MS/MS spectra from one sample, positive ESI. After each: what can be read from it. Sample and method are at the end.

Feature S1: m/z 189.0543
189.0541 999 precursor
123.0078 751
105.0702 679 C8H9+ (loss of C3O3)
115.0544 656 C9H7+ (loss of C2H2O3)
160.0518 643 C10H8O2+•
131.0492 280 C9H7O+ (loss of C2H2O2)
133.0649 267 C9H9O+ (loss of C2O2)
132.0570 250 C9H8O+•
161.0596 248 C10H9O2+ (loss of CO)
91.0547 199 C7H7+ (loss of C4H2O3)
Interpretation: Ion formula C11H9O3+; adduct and structure open. Observed at 4.8 min.

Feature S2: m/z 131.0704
95.0496 999 C6H7O+ (loss of 2 H2O)
113.0600 575 C6H9O2+ (loss of H2O)
71.0498 314 C4H7O+ (loss of C2H4O2)
114.0270 287
85.0654 274 C5H9O+ (loss of CH2O2)
85.0290 251 C4H5O2+ (loss of C2H6O)
99.0274 226
103.0393 194 C4H7O3+ (loss of C2H4)
86.0323 184
131.0698 173 precursor
Interpretation: Ion formula C6H11O3+; adduct and structure open. Observed at 4.9 min.

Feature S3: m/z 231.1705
72.0815 999 C4H10N+ (loss of C7H13NO3)
86.0970 157 C5H12N+ (loss of C6H11NO3)
132.1020 67 C6H14NO2+ (loss of C5H9NO)
144.0656 46 C6H10NO3+ (loss of C5H13N)
231.1702 46 precursor
199.0578 44
84.0450 41 C4H6NO+ (loss of C7H17NO2)
213.0735 40
185.1650 30
Interpretation: Likely formula C11H22N2O3 ([M+H]+, ion C11H23N2O3+). Likely class: Carboxylic acids and derivatives. Observed at 5.0 min.
Structure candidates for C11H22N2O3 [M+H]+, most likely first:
- Valylleucine, CC(C)CC(NC(=O)C(N)C(C)C)C(=O)O (8%)
- ValylIsoleucine, CCC(C)C(NC(=O)C(N)C(C)C)C(=O)O (5%)
- other (87%)

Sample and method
Acquired on: Q Exactive
Sample metadata: extract: methanol; run type: medium control
Dataset: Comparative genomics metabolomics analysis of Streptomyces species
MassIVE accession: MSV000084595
